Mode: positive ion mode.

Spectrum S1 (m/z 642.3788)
187.106 (10000) [C8H15N2O3+], 325.184 (8975), 343.195 (7939), 242.149 (7188) [C11H20N3O3+], 214.154 (6001) [C10H20N3O2+], 438.268 (4019), 225.122 (3743) [C11H17N2O3+], 197.128 (3696) [C10H17N2O2+], 456.280 (2654) [C21H38N5O6+], 326.179 (2246)
Annotation: Ion C29H52N7O9+, likely [M+H]+ of C29H51N7O9; structure open. RT 239 s.

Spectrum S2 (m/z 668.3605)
229.154 (10000) [C11H21N2O3+], 212.102 (6704) [C9H14N3O3+], 440.249 (4875), 184.107 (1445) [C8H14N3O2+], 230.157 (1417), 441.253 (991), 167.081 (950) [C8H11N2O2+], 343.196 (888), 201.123 (867) [C9H17N2O3+], 195.076 (742) [C9H11N2O3+]
Annotation: Ion C30H50N7O10+, likely [M+H]+ of C30H49N7O10; structure open. Class: Peptidomimetics. RT 240 s.

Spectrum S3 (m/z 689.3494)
312.192 (10000) [C15H26N3O4+], 215.139 (3662) [C10H19N2O3+], 313.194 (1652), 413.238 (724), 249.123 (702) [C13H17N2O3+], 199.107 (398), 216.141 (394), 277.118 (384), 259.106 (326), 171.111 (275)
Annotation: Ion C33H49N6O10+, likely [M+H]+ of C33H48N6O10; structure open. Class: Polypeptides. RT 240 s.
Chance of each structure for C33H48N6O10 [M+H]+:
CC(C)C(NC(=O)C1CCCN1C(=O)C1CCCN1C(=O)C(NC(=O)C(Cc1ccccc1)NC(=O)C(N)CCC(=O)O)C(C)O)C(=O)O (in silico): 0.21
none of these: 0.79

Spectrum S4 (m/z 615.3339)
387.223 (10000), 185.092 (6328) [C8H13N2O3+], 201.123 (5864) [C9H17N2O3+], 167.081 (4260) [C8H11N2O2+], 280.164 (4172) [C14H22N3O3+], 157.097 (2690) [C7H13N2O2+], 203.139 (2534) [C9H19N2O3+], 298.175 (2520) [C14H24N3O4+], 388.226 (2108), 395.192 (1561)
Annotation: Ion C27H47N6O10+, likely [M+H]+ of C27H46N6O10; structure open. RT 240 s.

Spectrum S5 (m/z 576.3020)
463.217 (10000) [C22H31N4O7+], 169.097 (9824) [C8H13N2O2+], 298.139 (9688) [C13H20N3O5+], 211.143 (9663) [C11H19N2O2+], 277.117 (8325) [C14H17N2O4+], 576.300 (6934) [precursor], 183.149 (6245) [C10H19N2O+], 141.102 (5879) [C7H13N2O+], 282.181 (4822) [C14H24N3O3+], 411.222 (4067) [C19H31N4O6+]
Annotation: Ion C28H42N5O8+, likely [M+H]+ of C28H41N5O8; structure open. RT 240 s.
Chance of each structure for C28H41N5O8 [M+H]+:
CCC(C)C(N)C(=O)N1CCCC1C(=O)NC(C)C(=O)NC(CCC(=O)O)C(=O)NC(Cc1ccccc1)C(=O)O (in silico): 0.10
none of these: 0.90

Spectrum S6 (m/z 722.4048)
244.128 (10000), 129.102 (6636) [C6H13N2O+], 722.405 (6426) [precursor], 173.127 (4773), 591.308 (3899) [C32H41N5O6+•], 226.117 (3630) [C10H16N3O3+], 201.121 (2664), 444.243 (2339), 573.295 (2247), 592.313 (2241)
Annotation: Ion C34H56N7O10+, likely [M+H]+ of C34H55N7O10; structure open. RT 252 s.

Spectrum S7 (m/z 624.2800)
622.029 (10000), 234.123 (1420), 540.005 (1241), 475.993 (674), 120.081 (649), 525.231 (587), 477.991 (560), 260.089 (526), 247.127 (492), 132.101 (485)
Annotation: Not annotated. RT 255 s.

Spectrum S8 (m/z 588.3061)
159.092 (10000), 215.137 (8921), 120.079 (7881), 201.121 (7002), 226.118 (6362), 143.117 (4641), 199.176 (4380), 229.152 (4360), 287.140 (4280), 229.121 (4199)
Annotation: Not annotated. RT 280 s.

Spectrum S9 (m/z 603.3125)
159.091 (10000) [C10H11N2+], 143.118 (8887) [C7H15N2O+], 287.138 (7573) [C16H19N2O3+], 171.112 (6807) [C8H15N2O2+], 304.164 (5610), 120.080 (5361) [C8H10N+], 343.165 (3894) [C19H23N2O4+], 288.135 (3396), 300.156 (3372), 160.091 (3350)
Annotation: Ion C29H43N6O8+, likely [M+H]+ of C29H42N6O8; structure open. Class: Polypeptides. RT 284 s.

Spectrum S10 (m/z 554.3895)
229.154 (10000) [C11H21N2O3+], 227.175 (4692) [C12H23N2O2+], 199.180 (4204) [C11H23N2O+], 230.157 (1146), 243.169 (938) [C12H23N2O3+], 328.222 (747) [C16H30N3O4+], 200.183 (636), 228.178 (603), 183.149 (388), 197.130 (286)
Annotation: Ion C28H52N5O6+, likely [M+H]+ of C28H51N5O6; structure open. Class: Polypeptides. RT 288 s.

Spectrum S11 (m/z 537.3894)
537.390 (10000) [precursor], 483.357 (9268) [C30H47N2O3+], 147.113 (6655) [C6H15N2O2+], 501.367 (6606) [C30H49N2O4+], 130.085 (4873) [C6H12NO2+], 519.380 (4233) [C30H51N2O5+], 484.360 (4209), 337.252 (4119), 129.102 (3689) [C6H13N2O+], 120.081 (3315) [C8H10N+]
Annotation: Ion C30H53N2O6+, likely [M+H]+ of C30H52N2O6; structure open. RT 289 s.
Chance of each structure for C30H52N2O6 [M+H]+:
Lys-CA, CC(CCC(=O)NC(CCCCN)C(=O)O)C1CCC2C3C(O)CC4CC(O)CCC4(C)C3CC(O)C12C: 0.30
CC(CCC(=O)NC(CCCCN)C(=O)O)C1CCC2C3CC(O)C4CC(O)CCC4(C)C3CC(O)C12C (in silico): 0.05
none of these: 0.65

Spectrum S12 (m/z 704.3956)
263.139 (10000) [C14H19N2O3+], 350.171 (5752), 242.149 (4404) [C11H20N3O3+], 185.090 (2830) [C6H11N5O2+•], 442.265 (2720) [C20H36N5O6+], 185.128 (2712) [C9H17N2O2+], 329.180 (2365), 157.095 (2186), 327.237 (2073), 258.144 (1876)
Annotation: Ion C34H54N7O9+, likely [M+H]+ of C34H53N7O9; structure open. RT 294 s.

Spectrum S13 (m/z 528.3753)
185.128 (10000) [C9H17N2O2+], 157.134 (7554) [C8H17N2O+], 284.198 (4766), 245.185 (2546) [C12H25N2O3+], 213.161 (2539), 185.164 (2065) [C10H21N2O+], 186.131 (1515), 285.201 (930), 344.256 (845), 120.082 (793)
Annotation: Ion C26H50N5O6+, likely [M+H]+ of C26H49N5O6; structure open. RT 300 s.

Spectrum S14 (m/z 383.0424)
153.018 (10000) [C7H5O4+], 177.055 (8257) [C10H9O3+], 303.085 (5107) [C16H15O6+], 179.034 (1997) [C9H7O4+], 178.057 (1204), 149.060 (876) [C9H9O2+], 145.028 (842) [C9H5O2+], 304.089 (767), 219.065 (681) [C12H11O4+], 154.021 (649)
Annotation: Ion C16H15O9S+, likely [M+H]+ of C16H14O9S; structure open. RT 302 s.
Chance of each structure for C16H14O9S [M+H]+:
Hesperetin 7-sulfate, COc1ccc(C2CC(=O)c3c(O)cc(OS(=O)(=O)O)cc3O2)cc1O: 0.09
COc1cc(C2CC(=O)c3c(O)cc(OS(=O)(=O)O)cc3O2)ccc1O: 0.04
none of these: 0.87

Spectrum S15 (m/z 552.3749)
229.154 (10000) [C11H21N2O3+], 211.143 (4207) [C11H19N2O2+], 183.148 (3743), 552.374 (1368) [precursor], 230.156 (1304), 324.227 (1050) [C17H30N3O3+], 212.146 (973), 184.153 (763), 306.217 (618) [C17H28N3O2+], 342.240 (602)
Annotation: Ion C28H50N5O6+, likely [M+H]+ of C28H49N5O6; structure open. RT 303 s.
Chance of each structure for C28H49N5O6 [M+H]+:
CC(C)CC(N)C(=O)N1CCCC1C(=O)NC(CC(C)C)C(=O)N1CCCC1C(=O)NC(CC(C)C)C(=O)O: 0.17
CCC(C)C(N)C(=O)N1CCCC1C(=O)NC(C(=O)N1CCCC1C(=O)NC(C(=O)O)C(C)CC)C(C)CC (in silico): 0.16
none of these: 0.67

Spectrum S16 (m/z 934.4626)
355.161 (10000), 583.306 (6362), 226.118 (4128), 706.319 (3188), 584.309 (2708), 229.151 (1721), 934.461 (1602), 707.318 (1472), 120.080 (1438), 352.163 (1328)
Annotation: No confident match or formula. RT 305 s.

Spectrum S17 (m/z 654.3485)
120.081 (10000) [C8H10N+], 219.149 (9238) [C13H19N2O+], 247.144 (5659) [C14H19N2O2+], 376.186 (4424) [C19H26N3O5+], 249.123 (3325) [C13H17N2O3+], 279.170 (2107) [C15H23N2O3+], 277.118 (1819) [C14H17N2O4+], 220.152 (1720), 377.192 (1498), 229.154 (1488) [C11H21N2O3+]
Annotation: Ion C34H48N5O8+, likely [M+H]+ of C34H47N5O8; structure open. Class: Carboxylic acids and derivatives. RT 312 s.
Chance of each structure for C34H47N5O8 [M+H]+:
CC(C)CC(NC(=O)C(Cc1ccccc1)NC(=O)C(CCC(=O)O)NC(=O)C(NC(=O)C(N)Cc1ccccc1)C(C)C)C(=O)O (in silico): 0.14
CCC(C)C(NC(=O)C(Cc1ccccc1)NC(=O)C(CCC(=O)O)NC(=O)C(NC(=O)C(N)Cc1ccccc1)C(C)C)C(=O)O (in silico): 0.03
none of these: 0.83

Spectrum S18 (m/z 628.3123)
159.092 (10000) [C10H11N2+], 351.133 (7314) [C20H19N2O4+], 233.164 (4360) [C14H21N2O+], 120.081 (2966) [C8H10N+], 368.159 (2825) [C20H22N3O4+], 261.159 (1914) [C15H21N2O2+], 352.136 (1825), 144.080 (1545) [C10H10N+], 160.095 (1255), 170.058 (1219)
Annotation: Ion C35H42N5O6+, likely [M+H]+ of C35H41N5O6; structure open. RT 313 s.
Chance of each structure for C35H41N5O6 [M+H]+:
CCC(C)C(NC(=O)C(N)Cc1ccccc1)C(=O)NC(Cc1c[nH]c2ccccc12)C(=O)NC(Cc1ccc(O)cc1)C(=O)O (in silico): 0.09
CC(C)CC(NC(=O)C(N)Cc1ccccc1)C(=O)NC(Cc1c[nH]c2ccccc12)C(=O)NC(Cc1ccc(O)cc1)C(=O)O (in silico): 0.04
none of these: 0.87

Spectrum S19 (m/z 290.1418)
244.136 (10000) [C12H22NO2S+], 123.117 (8691) [C9H15+], 140.143 (7793) [C9H18N+], 132.010 (5410) [C4H6NO2S+], 198.129 (5244) [C11H20NS+], 109.102 (4182) [C8H13+], 105.070 (3342) [C8H9+], 122.027 (3284) [C3H8NO2S+], 151.111 (3247) [C10H15O+], 155.089 (2698) [C9H15S+]
Annotation: Ion C13H24NO4S+, likely [M+H]+ of C13H23NO4S; structure open. Class: Carboxylic acids and derivatives. RT 321 s.
Chance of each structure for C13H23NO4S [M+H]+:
CCCCCC=CCC(NC(CS)C(=O)O)C(=O)O (in silico): 0.13
O=C(O)CCCCCCCCC1NC(C(=O)O)CS1 (in silico): 0.06
none of these: 0.81

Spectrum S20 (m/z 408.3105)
337.251 (10000) [C24H33O+], 354.278 (9922) [C24H36NO+], 319.240 (5903) [C24H31+], 213.163 (5508) [C16H21+], 199.147 (4470) [C15H19+], 159.116 (4021) [C12H15+], 227.143 (3938), 209.132 (3821) [C16H17+], 185.130 (3577), 355.278 (3323)
Annotation: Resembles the [M+H]+ spectrum of glycocholic acid (CC(CCC(=O)NCC(=O)O)C1CCC2C3C(O)CC4CC(O)CCC4(C)C3CC(O)C12C, m/z 466.3163); the precursor differs by -C2H2O2. (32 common, 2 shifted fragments) Ion C24H42NO4+, neutral C24H41NO4. The scaffold is a hypothesis. RT 326 s.

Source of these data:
The study covers: Homo sapiens, Rattus norvegicus
MS platform: maXis
Preparation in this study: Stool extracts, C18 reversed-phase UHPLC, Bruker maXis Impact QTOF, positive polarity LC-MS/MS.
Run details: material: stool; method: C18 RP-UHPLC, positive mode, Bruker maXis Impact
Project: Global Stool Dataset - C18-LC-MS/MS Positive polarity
